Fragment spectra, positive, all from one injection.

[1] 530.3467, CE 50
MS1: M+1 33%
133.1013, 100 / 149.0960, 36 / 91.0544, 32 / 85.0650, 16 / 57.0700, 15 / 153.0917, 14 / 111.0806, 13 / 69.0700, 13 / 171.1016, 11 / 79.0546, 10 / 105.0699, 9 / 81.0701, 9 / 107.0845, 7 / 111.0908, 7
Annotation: Composition C31H48NO6+; not identified further. Eluted at 44 s.
Assigned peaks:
57.0700: C4H9+
69.0700: C5H9+
79.0546: C6H7+
81.0701: C6H9+
85.0650: C5H9O+
91.0544: C7H7+
105.0699: C8H9+
107.0845: C8H11+
111.0806: C7H11O+
133.1013: C10H13+
149.0960: C10H13O+
153.0917: C9H13O2+
171.1016: C9H15O3+

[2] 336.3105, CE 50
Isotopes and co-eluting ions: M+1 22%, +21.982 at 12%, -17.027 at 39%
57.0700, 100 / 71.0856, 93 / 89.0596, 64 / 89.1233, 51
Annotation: Composition C18H42NO4+; not identified further. Another ion of the same compound would help confirm this. Eluted at 44 s.
Assigned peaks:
57.0700: C4H9+
71.0856: C5H11+

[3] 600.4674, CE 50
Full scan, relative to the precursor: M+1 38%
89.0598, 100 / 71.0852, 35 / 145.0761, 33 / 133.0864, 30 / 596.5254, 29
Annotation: Polidocanol, CCCCCCCCCCCCOCCOCCOCCOCCOCCOCCOCCOCCOCCO or a close isomer (C30H62O10, [M+NH4]+). Eluted at 46 s.
Assigned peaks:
71.0852: C5H11+
89.0598: C4H9O2+
133.0864: C6H13O3+
Chance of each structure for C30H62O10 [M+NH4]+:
Polidocanol, CCCCCCCCCCCCOCCOCCOCCOCCOCCOCCOCCOCCOCCO: 0.41
CCCCCCCOCCOCCOCCOCCOCCOCCOCCOCCOCCOCCCCC: 0.12
CCCCCCOCCOCCOCCOCCOCCOCCOCCOCCOCCOCCCCCC: 0.04
none of these: 0.43

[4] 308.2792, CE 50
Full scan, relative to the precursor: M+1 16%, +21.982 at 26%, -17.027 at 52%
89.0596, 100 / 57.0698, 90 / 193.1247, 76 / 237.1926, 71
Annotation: Composition C16H38NO4+; not identified further. Another ion of the same compound would help confirm this. Eluted at 47 s.
Assigned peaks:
57.0698: C4H9+

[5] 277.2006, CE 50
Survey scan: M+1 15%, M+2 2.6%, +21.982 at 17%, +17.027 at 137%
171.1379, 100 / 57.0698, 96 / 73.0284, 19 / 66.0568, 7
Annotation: C14H29O5+; most likely C14H28O5 as [M+H]+. No structure assigned. Likely class: Fatty Acyls. Eluted at 47 s.
Assigned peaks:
57.0698: C4H9+
73.0284: C3H5O2+
171.1379: C10H19O2+
Chance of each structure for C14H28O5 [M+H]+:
2-[2-(2-hydroxyethoxy)ethoxy]ethyl 2-propylpentanoate, CCCC(CCC)C(=O)OCCOCCOCCO: 0.21
2-[2-(2-hydroxyethoxy)ethoxy]ethyl 2-ethylhexanoate, CCCCC(CC)C(=O)OCCOCCOCCO: 0.12
none of these: 0.67

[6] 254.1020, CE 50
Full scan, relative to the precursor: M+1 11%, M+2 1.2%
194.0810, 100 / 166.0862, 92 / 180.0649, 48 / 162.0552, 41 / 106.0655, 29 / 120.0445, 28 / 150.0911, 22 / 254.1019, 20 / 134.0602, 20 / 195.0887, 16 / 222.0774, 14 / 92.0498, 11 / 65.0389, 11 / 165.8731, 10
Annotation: Composition C12H16NO5+; not identified further. Eluted at 47 s.
Assigned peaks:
65.0389: C5H5+
92.0498: C6H6N+
106.0655: C7H8N+
120.0445: C7H6NO+
134.0602: C8H8NO+
150.0911: C9H12NO+
162.0552: C9H8NO2+ (loss of C3H8O3)
166.0862: C9H12NO2+ (loss of C3H4O3)
180.0649: C9H10NO3+ (loss of C3H6O2)
194.0810: C10H12NO3+ (loss of C2H4O2)
195.0887: C10H13NO3+•
254.1019: C12H16NO5+ precursor

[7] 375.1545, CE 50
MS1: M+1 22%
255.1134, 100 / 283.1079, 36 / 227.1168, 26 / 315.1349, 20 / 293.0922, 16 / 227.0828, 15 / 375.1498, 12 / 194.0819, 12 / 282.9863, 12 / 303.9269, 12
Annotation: C19H23N2O6+; most likely C19H22N2O6 as [M+H]+. No structure assigned. Eluted at 48 s.
Assigned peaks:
194.0819: C10H12NO3+
255.1134: C15H15N2O2+
283.1079: C16H15N2O3+ (loss of C3H8O3)
293.0922: C17H13N2O3+ (loss of C2H10O3)

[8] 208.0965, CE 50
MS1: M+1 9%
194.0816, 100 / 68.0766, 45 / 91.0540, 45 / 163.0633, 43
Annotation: Composition C11H14NO3+; not identified further. Eluted at 48 s.
Assigned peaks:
91.0540: C7H7+
163.0633: C9H9NO2+•
194.0816: C10H12NO3+ (loss of CH2)

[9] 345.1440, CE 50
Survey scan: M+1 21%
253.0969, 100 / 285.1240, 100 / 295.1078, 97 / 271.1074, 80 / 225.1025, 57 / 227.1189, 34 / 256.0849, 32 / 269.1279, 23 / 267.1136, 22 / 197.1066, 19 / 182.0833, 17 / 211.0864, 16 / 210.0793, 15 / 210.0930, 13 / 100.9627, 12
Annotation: C18H21N2O5+; most likely C18H20N2O5 as [M+H]+. No structure assigned. Eluted at 50 s.
Assigned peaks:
182.0833: C12H10N2+•
197.1066: C13H13N2+
210.0793: C13H10N2O+•
211.0864: C13H11N2O+
225.1025: C14H13N2O+
253.0969: C15H13N2O2+ (loss of C3H8O3)
256.0849: C14H12N2O3+•
267.1136: C16H15N2O2+ (loss of C2H6O3)
269.1279: C16H17N2O2+ (loss of C2H4O3)
271.1074: C15H15N2O3+ (loss of C3H6O2)
285.1240: C16H17N2O3+ (loss of C2H4O2)
295.1078: C17H15N2O3+ (loss of CH6O2)

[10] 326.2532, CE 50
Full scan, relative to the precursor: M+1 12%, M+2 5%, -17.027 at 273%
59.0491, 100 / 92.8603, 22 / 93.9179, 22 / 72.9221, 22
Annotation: Composition C15H36NO6+; not identified further. Another ion of the same compound would help confirm this. Eluted at 50 s.
Assigned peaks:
59.0491: C3H7O+

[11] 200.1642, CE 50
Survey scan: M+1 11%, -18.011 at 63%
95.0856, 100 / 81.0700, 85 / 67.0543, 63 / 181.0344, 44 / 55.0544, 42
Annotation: Composition C11H22NO2+; not identified further. Eluted at 51 s.
Assigned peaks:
55.0544: C4H7+
67.0543: C5H7+
81.0700: C6H9+
95.0856: C7H11+

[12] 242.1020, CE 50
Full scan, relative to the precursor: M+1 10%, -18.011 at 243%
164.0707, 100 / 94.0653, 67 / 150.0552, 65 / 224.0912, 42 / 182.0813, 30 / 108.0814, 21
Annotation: Composition C11H16NO5+; not identified further. Eluted at 53 s.
Assigned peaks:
94.0653: C6H8N+
108.0814: C7H10N+
150.0552: C8H8NO2+ (loss of C3H8O3)
164.0707: C9H10NO2+ (loss of C2H6O3)
182.0813: C9H12NO3+ (loss of C2H4O2)
224.0912: C11H14NO4+ (loss of H2O)

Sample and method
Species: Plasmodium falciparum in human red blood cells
Instrument: Thermo Orbitrap Exploris 240
Strain: PfD7-GFP
Health: infected
Treatment: vehicle (DMSO)
Material: red blood cells
Time: 8 h
Sample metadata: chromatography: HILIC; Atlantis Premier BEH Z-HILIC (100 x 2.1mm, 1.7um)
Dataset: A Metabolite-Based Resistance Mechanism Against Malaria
